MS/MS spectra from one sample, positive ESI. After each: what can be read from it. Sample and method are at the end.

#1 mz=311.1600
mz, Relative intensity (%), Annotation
55.0549, 4, 
57.0343, 4, 
57.0704, 4, C4H9+
70.0655, 31, C4H8N+
72.0812, 4, 
75.0157, 4, 
84.0809, 23, C5H10N+
86.0964, 4, 
100.0757, 14, C5H10NO+
101.0598, 40, C5H9O2+
110.0715, 6, 
111.0551, 8, C5H7N2O+
118.0862, 100, C5H12NO2+ (C10H11NO3 lost)
120.0808, 5, C8H10N+ (C7H13NO5 lost)
123.0792, 4, 
137.1075, 9, C8H13N2+ (C7H10O5 lost)
140.1071, 6, C8H14NO+ (C7H9NO4 lost)
150.1278, 4, C10H16N+ (C5H7NO5 lost)
156.0780, 4, 
166.1224, 4, 
175.0341, 6, C5H7N2O5+ (C10H16 lost)
194.1184, 8, C11H16NO2+ (C4H7NO3 lost)
195.0651, 69, C10H11O4+ (C5H12N2O lost)
197.1284, 6, C10H17N2O2+ (C5H6O3 lost)
211.1082, 16, C10H15N2O3+ (C5H8O2 lost)
211.1447, 8, C11H19N2O2+ (C4H4O3 lost)
293.1512, 4, C15H21N2O4+ (H2O lost)
311.1582, 69, precursor
ID: Ion formula C15H23N2O5+; adduct and structure open. (p = 0.99). RT = 1.1 min

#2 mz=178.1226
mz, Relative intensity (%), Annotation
55.9348, 2, 
58.0656, 18, C3H8N+ (C8H8O lost)
59.0495, 2, C3H7O+ (C8H9N lost)
59.0733, 1, 
71.0858, 4, C5H11+ (C6H5NO lost)
88.9684, 2, 
91.0542, 10, C7H7+ (C4H9NO lost)
95.0857, 2, C7H11+ (C4H5NO lost)
105.0699, 2, 
109.0760, 21, 
119.0491, 42, C8H7O+ (C3H9N lost)
120.0525, 4, 
123.0917, 3, 
125.9607, 1, 
128.9507, 9, 
134.0599, 4, C8H8NO+ (C3H8 lost)
135.9453, 3, 
146.9613, 5, 
149.0233, 3, 
153.9556, 2, 
158.9613, 1, 
160.0758, 3, 
178.1225, 100, precursor
ID: C11H16NO+; most likely C11H15NO as [M+H]+. No structure assigned. (p = 0.94). RT = 1.4 min

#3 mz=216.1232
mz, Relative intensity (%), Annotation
62.0605, 27, C2H8NO+ (C8H10O3 lost)
81.0700, 15, C6H9+ (C4H9NO4 lost)
83.0492, 18, C5H7O+ (C5H11NO3 lost)
84.0809, 12, C5H10N+ (C5H8O4 lost)
86.0965, 35, C5H12N+ (C5H6O4 lost)
89.0599, 12, C4H9O2+ (C6H9NO2 lost)
95.0856, 9, C7H11+ (C3H7NO4 lost)
98.0605, 9, C5H8NO+ (C5H10O3 lost)
99.0440, 23, C5H7O2+ (C5H11NO2 lost)
100.0758, 44, C5H10NO+ (C5H8O3 lost)
101.0598, 25, C5H9O2+ (C5H9NO2 lost)
109.0648, 38, C7H9O+ (C3H9NO3 lost)
111.0440, 62, C6H7O2+ (C4H11NO2 lost)
123.0806, 9, C8H11O+ (C2H7NO3 lost)
129.0547, 16, C6H9O3+ (C4H9NO lost)
129.0697, 15, 
137.0598, 69, C8H9O2+ (C2H9NO2 lost)
151.0754, 17, C9H11O2+ (CH7NO2 lost)
155.0702, 96, C8H11O3+ (C2H7NO lost)
157.0263, 36, 
169.0862, 8, C9H13O3+ (CH5NO lost)
173.0810, 75, C8H13O4+ (C2H5N lost)
180.1018, 30, C10H14NO2+ (2 H2O lost)
198.1124, 100, C10H16NO3+ (H2O lost)
198.1484, 19, 
199.0969, 10, C10H15O4+ (NH3 lost)
199.1165, 15, 
216.1248, 14, precursor
ID: Ion formula C10H18NO4+; adduct and structure open. (p = 1.00). RT = 1.5 min

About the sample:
Organism or sample type: Rattus norvegicus
Mass spectrometer: Q Exactive
Material: feces
Project: ONR RatStudy
